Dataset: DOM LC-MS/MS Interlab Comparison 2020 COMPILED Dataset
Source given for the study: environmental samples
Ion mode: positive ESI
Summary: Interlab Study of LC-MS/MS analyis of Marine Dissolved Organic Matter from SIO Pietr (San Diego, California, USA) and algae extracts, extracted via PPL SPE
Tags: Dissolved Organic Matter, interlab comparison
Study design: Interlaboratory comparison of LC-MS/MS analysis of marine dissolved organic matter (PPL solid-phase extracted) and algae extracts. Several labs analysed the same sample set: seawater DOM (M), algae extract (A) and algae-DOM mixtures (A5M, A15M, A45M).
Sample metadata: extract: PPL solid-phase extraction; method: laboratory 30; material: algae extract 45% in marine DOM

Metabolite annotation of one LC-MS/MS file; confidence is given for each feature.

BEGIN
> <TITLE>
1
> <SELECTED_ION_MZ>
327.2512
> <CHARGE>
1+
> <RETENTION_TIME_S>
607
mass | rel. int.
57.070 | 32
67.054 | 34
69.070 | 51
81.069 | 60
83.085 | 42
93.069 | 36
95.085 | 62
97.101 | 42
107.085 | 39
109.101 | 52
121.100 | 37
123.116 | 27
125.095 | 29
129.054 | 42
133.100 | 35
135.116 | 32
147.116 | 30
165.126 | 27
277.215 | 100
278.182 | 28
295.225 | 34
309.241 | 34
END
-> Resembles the [M+H-H2O]+ spectrum of FA 18:1;O methyl ester (m/z 295.2632); the precursor differs by +O2. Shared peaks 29, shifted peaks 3. That gives C19H35O4+. Probably two more oxygens; the site is not known. The formula is firmer than the structure.
Annotated peaks: 57.070 C4H9+; 67.054 C5H7+; 69.070 C5H9+; 81.069 C6H9+; 83.085 C6H11+; 93.069 C7H9+; 95.085 C7H11+; 97.101 C7H13+; 107.085 C8H11+; 109.101 C8H13+; 121.100 C9H13+; 123.116 C9H15+; 125.095 C8H13O+; 129.054 C6H9O3+; 133.100 C10H13+; 135.116 C10H15+; 147.116 C11H15+; 165.126 C11H17O+; 277.215 C18H29O2+ (CH6O2 lost); 295.225 C18H31O3+ (CH4O lost)

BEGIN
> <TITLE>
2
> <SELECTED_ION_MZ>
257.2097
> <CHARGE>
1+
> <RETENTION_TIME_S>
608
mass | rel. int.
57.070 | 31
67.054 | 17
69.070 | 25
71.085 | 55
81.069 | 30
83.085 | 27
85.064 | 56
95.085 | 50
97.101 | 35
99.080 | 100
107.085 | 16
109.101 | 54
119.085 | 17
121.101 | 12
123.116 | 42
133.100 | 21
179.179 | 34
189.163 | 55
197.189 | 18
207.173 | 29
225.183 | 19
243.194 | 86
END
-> The ion is C15H29O3+.
Annotated peaks: 57.070 C4H9+; 67.054 C5H7+; 69.070 C5H9+; 71.085 C5H11+; 81.069 C6H9+; 83.085 C6H11+; 85.064 C5H9O+; 95.085 C7H11+; 97.101 C7H13+; 99.080 C6H11O+; 107.085 C8H11+; 109.101 C8H13+; 119.085 C9H11+; 121.101 C9H13+; 123.116 C9H15+; 133.100 C10H13+; 179.179 C13H23+ (C2H6O3 lost); 189.163 C14H21+ (CH8O3 lost); 197.189 C13H25O+ (C2H4O2 lost); 207.173 C14H23O+ (CH6O2 lost); 225.183 C14H25O2+ (CH4O lost); 243.194 C14H27O3+ (CH2 lost)

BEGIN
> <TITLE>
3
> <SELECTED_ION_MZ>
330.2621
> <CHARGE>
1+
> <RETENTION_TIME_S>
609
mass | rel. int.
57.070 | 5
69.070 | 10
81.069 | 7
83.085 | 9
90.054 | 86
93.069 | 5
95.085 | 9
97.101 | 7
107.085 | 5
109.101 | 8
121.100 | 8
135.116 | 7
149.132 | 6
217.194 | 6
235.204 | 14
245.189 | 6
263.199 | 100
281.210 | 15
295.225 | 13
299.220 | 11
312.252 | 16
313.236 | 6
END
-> The ion is C18H36NO4+.
Annotated peaks: 57.070 C4H9+; 69.070 C5H9+; 81.069 C6H9+; 83.085 C6H11+; 90.054 C3H8NO2+; 93.069 C7H9+; 95.085 C7H11+; 97.101 C7H13+; 107.085 C8H11+; 109.101 C8H13+; 121.100 C9H13+; 135.116 C10H15+; 149.132 C11H17+; 217.194 C16H25+; 235.204 C16H27O+ (C2H9NO3 lost); 245.189 C17H25O+ (CH11NO3 lost); 263.199 C17H27O2+ (CH9NO2 lost); 281.210 C17H29O3+ (CH7NO lost); 295.225 C18H31O3+ (H2O + NH3 lost); 299.220 C17H31O4+ (CH5N lost); 312.252 C18H34NO3+ (H2O lost); 313.236 C18H33O4+ (NH3 lost)

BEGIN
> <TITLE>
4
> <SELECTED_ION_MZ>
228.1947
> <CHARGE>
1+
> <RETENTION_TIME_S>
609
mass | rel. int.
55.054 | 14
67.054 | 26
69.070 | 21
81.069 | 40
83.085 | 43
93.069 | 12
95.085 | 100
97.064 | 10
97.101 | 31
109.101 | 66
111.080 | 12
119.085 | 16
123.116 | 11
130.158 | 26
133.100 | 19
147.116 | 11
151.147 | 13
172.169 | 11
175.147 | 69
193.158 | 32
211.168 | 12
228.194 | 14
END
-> The ion is C13H26NO2+. Likely class: Fatty Acyls.
Annotated peaks: 55.054 C4H7+; 67.054 C5H7+; 69.070 C5H9+; 81.069 C6H9+; 83.085 C6H11+; 93.069 C7H9+; 95.085 C7H11+; 97.064 C6H9O+; 97.101 C7H13+; 109.101 C8H13+; 111.080 C7H11O+; 119.085 C9H11+; 123.116 C9H15+; 130.158 C8H20N+ (C5H6O2 lost); 133.100 C10H13+ (C3H13NO2 lost); 147.116 C11H15+ (C2H11NO2 lost); 151.147 C11H19+ (C2H7NO2 lost); 172.169 C10H22NO+ (C3H4O lost); 175.147 C13H19+ (2 H2O + NH3 lost); 193.158 C13H21O+ (H2O + NH3 lost); 211.168 C13H23O2+ (NH3 lost); 228.194 C13H26NO2+ (precursor)

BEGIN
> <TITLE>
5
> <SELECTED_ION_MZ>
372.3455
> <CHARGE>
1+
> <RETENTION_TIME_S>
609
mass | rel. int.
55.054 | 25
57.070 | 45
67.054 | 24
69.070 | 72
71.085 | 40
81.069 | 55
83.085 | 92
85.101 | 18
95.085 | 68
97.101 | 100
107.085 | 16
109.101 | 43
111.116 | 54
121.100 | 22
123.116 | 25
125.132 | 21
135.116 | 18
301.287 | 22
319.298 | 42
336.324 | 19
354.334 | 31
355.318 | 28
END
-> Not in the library, but it fragments like FA 22:1 amide offset by +34.0055 = +H2O2. 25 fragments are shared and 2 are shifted. Formula C22H45NO3, [M+H]+. The formula is firmer than the structure.
Annotated peaks: 55.054 C4H7+; 57.070 C4H9+; 67.054 C5H7+; 69.070 C5H9+; 71.085 C5H11+; 81.069 C6H9+; 83.085 C6H11+; 85.101 C6H13+; 95.085 C7H11+; 97.101 C7H13+; 107.085 C8H11+; 109.101 C8H13+; 111.116 C8H15+; 121.100 C9H13+; 123.116 C9H15+; 125.132 C9H17+; 135.116 C10H15+; 355.318 C22H43O3+ (NH3 lost)

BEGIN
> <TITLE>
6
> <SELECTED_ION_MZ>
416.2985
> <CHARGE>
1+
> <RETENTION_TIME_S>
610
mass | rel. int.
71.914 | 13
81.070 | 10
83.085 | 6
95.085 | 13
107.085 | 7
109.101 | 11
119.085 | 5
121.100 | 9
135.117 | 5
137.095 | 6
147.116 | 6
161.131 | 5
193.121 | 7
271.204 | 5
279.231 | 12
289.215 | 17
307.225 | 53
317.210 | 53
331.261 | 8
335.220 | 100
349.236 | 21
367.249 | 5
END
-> Likely formula C22H38O6 ([M+NH4]+, ion C22H42NO6+).
Annotated peaks: 81.070 C6H9+; 83.085 C6H11+; 95.085 C7H11+; 107.085 C8H11+; 109.101 C8H13+; 119.085 C9H11+; 121.100 C9H13+; 135.117 C10H15+; 137.095 C9H13O+; 147.116 C11H15+; 161.131 C12H17+; 193.121 C12H17O2+; 271.204 C19H27O+; 279.231 C18H31O2+; 289.215 C19H29O2+; 307.225 C19H31O3+; 317.210 C20H29O3+ (C2H13NO3 lost); 335.220 C20H31O4+ (C2H11NO2 lost); 349.236 C21H33O4+ (CH9NO2 lost)

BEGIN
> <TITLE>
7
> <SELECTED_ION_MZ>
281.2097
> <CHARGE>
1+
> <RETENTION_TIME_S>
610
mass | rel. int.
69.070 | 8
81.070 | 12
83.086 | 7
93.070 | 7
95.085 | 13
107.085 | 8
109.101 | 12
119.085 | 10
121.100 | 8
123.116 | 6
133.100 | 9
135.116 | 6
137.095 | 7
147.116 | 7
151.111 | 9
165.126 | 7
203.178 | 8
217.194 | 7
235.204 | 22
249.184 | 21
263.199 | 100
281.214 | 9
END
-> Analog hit: FA 18:2;O3 | [M+H-2H2O]+ | delta -12.0000 | -C. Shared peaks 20, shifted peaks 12. Ion formula C17H29O3+. The formula is firmer than the structure.
Annotated peaks: 69.070 C5H9+; 81.070 C6H9+; 83.086 C6H11+; 95.085 C7H11+; 107.085 C8H11+; 109.101 C8H13+; 119.085 C9H11+; 121.100 C9H13+; 123.116 C9H15+; 133.100 C10H13+; 135.116 C10H15+; 137.095 C9H13O+; 147.116 C11H15+; 151.111 C10H15O+; 217.194 C16H25+ (CH2O2 + H2O lost); 235.204 C16H27O+ (CH2O2 lost); 263.199 C17H27O2+ (H2O lost)

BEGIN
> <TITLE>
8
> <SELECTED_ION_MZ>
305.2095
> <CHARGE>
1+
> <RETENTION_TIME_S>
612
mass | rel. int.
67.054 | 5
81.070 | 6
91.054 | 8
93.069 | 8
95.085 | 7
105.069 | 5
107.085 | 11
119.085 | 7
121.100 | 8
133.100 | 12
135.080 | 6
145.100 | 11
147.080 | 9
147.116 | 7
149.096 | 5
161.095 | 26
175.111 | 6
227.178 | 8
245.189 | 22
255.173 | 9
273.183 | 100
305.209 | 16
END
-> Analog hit: Butaprost | CCCC1(C(O)CC=CC2C(O)CC(=O)C2CCCCCCC(=O)OC)CCC1 | [M+H-2H2O]+ | delta -68.0626 | -C5H8. 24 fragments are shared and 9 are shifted. Ion formula C19H29O3+. The scaffold is a hypothesis.
Annotated peaks: 67.054 C5H7+; 81.070 C6H9+; 91.054 C7H7+; 93.069 C7H9+; 95.085 C7H11+; 105.069 C8H9+; 107.085 C8H11+; 119.085 C9H11+; 121.100 C9H13+; 133.100 C10H13+; 145.100 C11H13+; 147.116 C11H15+; 161.095 C11H13O+; 175.111 C12H15O+; 227.178 C17H23+ (C2H6O3 lost); 245.189 C17H25O+ (C2H4O2 lost); 255.173 C18H23O+ (CH6O2 lost); 273.183 C18H25O2+ (CH4O lost); 305.209 C19H29O3+ (precursor)

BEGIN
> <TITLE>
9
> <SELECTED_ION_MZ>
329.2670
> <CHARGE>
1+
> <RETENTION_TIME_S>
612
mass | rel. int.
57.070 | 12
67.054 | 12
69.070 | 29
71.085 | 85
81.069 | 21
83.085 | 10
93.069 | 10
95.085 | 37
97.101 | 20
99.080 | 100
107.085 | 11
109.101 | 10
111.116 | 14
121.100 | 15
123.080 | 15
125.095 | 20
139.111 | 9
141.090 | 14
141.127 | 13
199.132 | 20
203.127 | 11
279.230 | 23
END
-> Likely formula C19H36O4 ([M+H]+, ion C19H37O4+).
Annotated peaks: 57.070 C4H9+; 67.054 C5H7+; 69.070 C5H9+; 71.085 C5H11+; 81.069 C6H9+; 83.085 C6H11+; 93.069 C7H9+; 95.085 C7H11+; 97.101 C7H13+; 99.080 C6H11O+; 107.085 C8H11+; 109.101 C8H13+; 111.116 C8H15+; 121.100 C9H13+; 123.080 C8H11O+; 125.095 C8H13O+; 139.111 C9H15O+; 141.090 C8H13O2+; 141.127 C9H17O+; 199.132 C11H19O3+; 203.127 C10H19O4+; 279.230 C18H31O2+ (CH6O2 lost)

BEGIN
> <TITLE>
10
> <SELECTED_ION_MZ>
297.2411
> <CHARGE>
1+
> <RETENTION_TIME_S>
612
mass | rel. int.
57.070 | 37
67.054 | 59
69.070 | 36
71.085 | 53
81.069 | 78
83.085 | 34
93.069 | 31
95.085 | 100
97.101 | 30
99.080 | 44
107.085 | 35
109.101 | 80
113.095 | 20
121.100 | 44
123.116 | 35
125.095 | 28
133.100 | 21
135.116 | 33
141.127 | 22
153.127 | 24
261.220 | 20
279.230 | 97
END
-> The ion is C18H33O3+.
Annotated peaks: 57.070 C4H9+; 67.054 C5H7+; 69.070 C5H9+; 71.085 C5H11+; 81.069 C6H9+; 83.085 C6H11+; 93.069 C7H9+; 95.085 C7H11+; 97.101 C7H13+; 99.080 C6H11O+; 107.085 C8H11+; 109.101 C8H13+; 113.095 C7H13O+; 121.100 C9H13+; 123.116 C9H15+; 125.095 C8H13O+; 133.100 C10H13+; 135.116 C10H15+; 141.127 C9H17O+; 153.127 C10H17O+; 261.220 C18H29O+ (2 H2O lost); 279.230 C18H31O2+ (H2O lost)

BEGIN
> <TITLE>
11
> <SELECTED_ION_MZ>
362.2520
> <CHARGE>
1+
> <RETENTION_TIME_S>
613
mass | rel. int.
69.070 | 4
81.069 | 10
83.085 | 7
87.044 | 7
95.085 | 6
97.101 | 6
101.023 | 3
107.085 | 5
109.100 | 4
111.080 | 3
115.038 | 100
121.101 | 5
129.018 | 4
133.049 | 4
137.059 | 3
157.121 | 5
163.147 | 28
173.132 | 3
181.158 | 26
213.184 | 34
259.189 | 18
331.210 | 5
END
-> Likely formula C18H32O6 ([M+NH4]+, ion C18H36NO6+).
Annotated peaks: 81.069 C6H9+; 83.085 C6H11+; 87.044 C4H7O2+; 95.085 C7H11+; 97.101 C7H13+; 107.085 C8H11+; 115.038 C5H7O3+; 121.101 C9H13+; 129.018 C5H5O4+; 157.121 C9H17O2+; 163.147 C12H19+; 181.158 C12H21O+; 213.184 C13H25O2+; 259.189 C14H27O4+; 331.210 C17H31O6+ (CH5N lost)

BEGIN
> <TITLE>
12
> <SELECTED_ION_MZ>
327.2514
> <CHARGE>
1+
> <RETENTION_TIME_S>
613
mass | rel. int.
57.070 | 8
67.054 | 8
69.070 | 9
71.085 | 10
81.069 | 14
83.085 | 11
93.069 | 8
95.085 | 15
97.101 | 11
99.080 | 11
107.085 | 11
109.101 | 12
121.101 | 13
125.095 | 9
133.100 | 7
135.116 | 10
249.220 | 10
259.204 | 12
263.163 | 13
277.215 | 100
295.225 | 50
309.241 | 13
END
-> The ion is C19H35O4+.
Annotated peaks: 57.070 C4H9+; 67.054 C5H7+; 69.070 C5H9+; 71.085 C5H11+; 81.069 C6H9+; 83.085 C6H11+; 93.069 C7H9+; 95.085 C7H11+; 97.101 C7H13+; 99.080 C6H11O+; 107.085 C8H11+; 109.101 C8H13+; 121.101 C9H13+; 125.095 C8H13O+; 133.100 C10H13+; 135.116 C10H15+; 249.220 C17H29O+ (C2H6O3 lost); 259.204 C18H27O+ (CH8O3 lost); 277.215 C18H29O2+ (CH6O2 lost); 295.225 C18H31O3+ (CH4O lost); 309.241 C19H33O3+ (H2O lost)

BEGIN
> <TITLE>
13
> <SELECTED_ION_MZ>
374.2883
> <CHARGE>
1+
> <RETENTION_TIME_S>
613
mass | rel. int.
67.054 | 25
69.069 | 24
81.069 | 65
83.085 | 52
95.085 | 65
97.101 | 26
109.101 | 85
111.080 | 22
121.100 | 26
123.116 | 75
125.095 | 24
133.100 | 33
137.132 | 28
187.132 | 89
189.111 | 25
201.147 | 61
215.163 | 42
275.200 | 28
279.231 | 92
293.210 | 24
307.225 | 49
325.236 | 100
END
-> The ion is C20H40NO5+.
Annotated peaks: 67.054 C5H7+; 69.069 C5H9+; 81.069 C6H9+; 83.085 C6H11+; 95.085 C7H11+; 97.101 C7H13+; 109.101 C8H13+; 111.080 C7H11O+; 121.100 C9H13+; 123.116 C9H15+; 125.095 C8H13O+; 133.100 C10H13+; 137.132 C10H17+; 187.132 C10H19O3+; 189.111 C9H17O4+; 201.147 C11H21O3+; 215.163 C12H23O3+; 279.231 C18H31O2+ (C2H9NO3 lost); 293.210 C18H29O3+ (C2H11NO2 lost); 307.225 C19H31O3+ (CH9NO2 lost); 325.236 C19H33O4+ (CH7NO lost)

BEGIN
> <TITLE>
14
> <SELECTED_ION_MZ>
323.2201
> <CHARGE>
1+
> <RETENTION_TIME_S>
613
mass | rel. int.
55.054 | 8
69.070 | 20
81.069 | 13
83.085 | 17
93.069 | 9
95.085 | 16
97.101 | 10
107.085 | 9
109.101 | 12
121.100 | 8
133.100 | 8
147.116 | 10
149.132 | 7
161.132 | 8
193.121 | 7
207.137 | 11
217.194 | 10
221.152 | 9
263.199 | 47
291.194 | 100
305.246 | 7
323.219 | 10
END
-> The ion is C19H31O4+.
Annotated peaks: 55.054 C4H7+; 69.070 C5H9+; 81.069 C6H9+; 83.085 C6H11+; 93.069 C7H9+; 95.085 C7H11+; 97.101 C7H13+; 107.085 C8H11+; 109.101 C8H13+; 121.100 C9H13+; 133.100 C10H13+; 147.116 C11H15+; 149.132 C11H17+; 161.132 C12H17+; 193.121 C12H17O2+; 207.137 C13H19O2+; 217.194 C16H25+; 221.152 C14H21O2+; 263.199 C17H27O2+ (C2H4O2 lost); 291.194 C18H27O3+ (CH4O lost); 323.219 C19H31O4+ (precursor)

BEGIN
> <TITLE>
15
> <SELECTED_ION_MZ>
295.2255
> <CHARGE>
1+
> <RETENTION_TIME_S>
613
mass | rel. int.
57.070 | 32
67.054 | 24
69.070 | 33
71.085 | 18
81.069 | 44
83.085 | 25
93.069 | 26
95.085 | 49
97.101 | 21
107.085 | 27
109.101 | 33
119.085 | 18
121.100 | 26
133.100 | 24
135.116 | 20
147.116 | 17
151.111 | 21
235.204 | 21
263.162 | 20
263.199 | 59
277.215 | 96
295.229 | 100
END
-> Formula C18H30O3 ([M+H]+), rings plus double bonds: 4. No structure assigned. May be an in-source fragment of 12.
Annotated peaks: 57.070 C4H9+; 67.054 C5H7+; 69.070 C5H9+; 71.085 C5H11+; 81.069 C6H9+; 83.085 C6H11+; 93.069 C7H9+; 95.085 C7H11+; 97.101 C7H13+; 107.085 C8H11+; 109.101 C8H13+; 119.085 C9H11+; 121.100 C9H13+; 133.100 C10H13+; 135.116 C10H15+; 147.116 C11H15+; 151.111 C10H15O+; 235.204 C16H27O+ (C2H4O2 lost); 263.199 C17H27O2+ (CH4O lost); 277.215 C18H29O2+ (H2O lost); 295.229 C18H31O3+ (precursor)

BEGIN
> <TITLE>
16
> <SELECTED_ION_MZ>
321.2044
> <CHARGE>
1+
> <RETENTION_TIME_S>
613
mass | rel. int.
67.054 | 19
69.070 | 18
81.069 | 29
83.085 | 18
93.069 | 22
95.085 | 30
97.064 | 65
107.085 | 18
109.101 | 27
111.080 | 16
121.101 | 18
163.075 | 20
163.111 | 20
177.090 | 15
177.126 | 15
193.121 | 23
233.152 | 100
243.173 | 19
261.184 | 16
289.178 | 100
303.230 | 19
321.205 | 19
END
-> The ion is C19H29O4+.
Annotated peaks: 67.054 C5H7+; 69.070 C5H9+; 81.069 C6H9+; 83.085 C6H11+; 93.069 C7H9+; 95.085 C7H11+; 97.064 C6H9O+; 107.085 C8H11+; 109.101 C8H13+; 111.080 C7H11O+; 121.101 C9H13+; 163.075 C10H11O2+; 163.111 C11H15O+; 177.090 C11H13O2+; 177.126 C12H17O+; 193.121 C12H17O2+; 233.152 C15H21O2+ (C4H8O2 lost); 243.173 C17H23O+ (C2H6O3 lost); 261.184 C17H25O2+ (C2H4O2 lost); 289.178 C18H25O3+ (CH4O lost); 321.205 C19H29O4+ (precursor)

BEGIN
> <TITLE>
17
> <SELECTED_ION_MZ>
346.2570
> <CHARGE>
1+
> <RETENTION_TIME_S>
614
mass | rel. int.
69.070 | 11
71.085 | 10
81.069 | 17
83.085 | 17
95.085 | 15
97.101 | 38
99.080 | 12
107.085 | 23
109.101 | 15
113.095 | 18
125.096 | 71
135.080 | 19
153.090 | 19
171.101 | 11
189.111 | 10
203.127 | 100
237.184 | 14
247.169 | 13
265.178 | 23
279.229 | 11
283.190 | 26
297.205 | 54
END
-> The ion is C18H36NO5+.
Annotated peaks: 69.070 C5H9+; 71.085 C5H11+; 81.069 C6H9+; 83.085 C6H11+; 95.085 C7H11+; 97.101 C7H13+; 99.080 C6H11O+; 107.085 C8H11+; 109.101 C8H13+; 113.095 C7H13O+; 125.096 C8H13O+; 135.080 C9H11O+; 153.090 C9H13O2+; 171.101 C9H15O3+; 189.111 C9H17O4+; 203.127 C10H19O4+; 237.184 C15H25O2+; 247.169 C16H23O2+ (C2H13NO3 lost); 265.178 C16H25O3+ (C2H11NO2 lost); 283.190 C16H27O4+ (C2H9NO lost); 297.205 C17H29O4+ (CH7NO lost)

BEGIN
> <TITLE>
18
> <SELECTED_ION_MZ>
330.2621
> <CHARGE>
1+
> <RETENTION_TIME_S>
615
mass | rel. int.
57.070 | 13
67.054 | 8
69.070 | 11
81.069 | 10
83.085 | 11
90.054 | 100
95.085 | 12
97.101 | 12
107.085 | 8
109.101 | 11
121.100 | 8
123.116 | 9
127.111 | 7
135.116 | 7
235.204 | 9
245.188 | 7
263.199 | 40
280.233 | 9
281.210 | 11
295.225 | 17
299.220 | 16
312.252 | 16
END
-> The ion is C18H36NO4+.
Annotated peaks: 57.070 C4H9+; 67.054 C5H7+; 69.070 C5H9+; 81.069 C6H9+; 83.085 C6H11+; 90.054 C3H8NO2+; 95.085 C7H11+; 97.101 C7H13+; 107.085 C8H11+; 109.101 C8H13+; 121.100 C9H13+; 123.116 C9H15+; 127.111 C8H15O+; 135.116 C10H15+; 235.204 C16H27O+ (C2H9NO3 lost); 245.188 C17H25O+ (CH11NO3 lost); 263.199 C17H27O2+ (CH9NO2 lost); 281.210 C17H29O3+ (CH7NO lost); 295.225 C18H31O3+ (H2O + NH3 lost); 299.220 C17H31O4+ (CH5N lost); 312.252 C18H34NO3+ (H2O lost)

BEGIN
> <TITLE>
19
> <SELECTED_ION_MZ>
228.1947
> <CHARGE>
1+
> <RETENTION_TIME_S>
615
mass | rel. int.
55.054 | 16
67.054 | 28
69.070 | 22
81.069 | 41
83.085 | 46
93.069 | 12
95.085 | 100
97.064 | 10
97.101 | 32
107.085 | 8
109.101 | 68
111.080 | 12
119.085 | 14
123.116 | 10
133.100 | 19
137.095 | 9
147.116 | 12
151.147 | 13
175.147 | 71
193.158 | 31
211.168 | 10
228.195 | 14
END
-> The ion is C13H26NO2+. Likely class: Fatty Acyls.
Annotated peaks: 55.054 C4H7+; 67.054 C5H7+; 69.070 C5H9+; 81.069 C6H9+; 83.085 C6H11+; 93.069 C7H9+; 95.085 C7H11+; 97.064 C6H9O+; 97.101 C7H13+; 107.085 C8H11+; 109.101 C8H13+; 111.080 C7H11O+; 119.085 C9H11+; 123.116 C9H15+; 133.100 C10H13+ (C3H13NO2 lost); 147.116 C11H15+ (C2H11NO2 lost); 151.147 C11H19+ (C2H7NO2 lost); 175.147 C13H19+ (2 H2O + NH3 lost); 193.158 C13H21O+ (H2O + NH3 lost); 211.168 C13H23O2+ (NH3 lost); 228.195 C13H26NO2+ (precursor)

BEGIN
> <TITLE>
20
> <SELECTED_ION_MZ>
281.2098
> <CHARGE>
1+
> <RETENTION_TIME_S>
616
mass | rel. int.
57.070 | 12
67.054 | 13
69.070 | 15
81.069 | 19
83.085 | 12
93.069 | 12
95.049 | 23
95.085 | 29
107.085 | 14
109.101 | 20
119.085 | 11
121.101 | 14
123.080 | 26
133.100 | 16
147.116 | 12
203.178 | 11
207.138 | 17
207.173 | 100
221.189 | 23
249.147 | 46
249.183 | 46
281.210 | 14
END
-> The ion is C17H29O3+.
Annotated peaks: 57.070 C4H9+; 67.054 C5H7+; 69.070 C5H9+; 81.069 C6H9+; 83.085 C6H11+; 93.069 C7H9+; 95.049 C6H7O+; 95.085 C7H11+; 107.085 C8H11+; 109.101 C8H13+; 119.085 C9H11+; 121.101 C9H13+; 123.080 C8H11O+; 133.100 C10H13+; 147.116 C11H15+; 203.178 C15H23+ (C2H6O3 lost); 207.173 C14H23O+ (C3H6O2 lost); 221.189 C15H25O+ (C2H4O2 lost); 249.183 C16H25O2+ (CH4O lost); 281.210 C17H29O3+ (precursor)
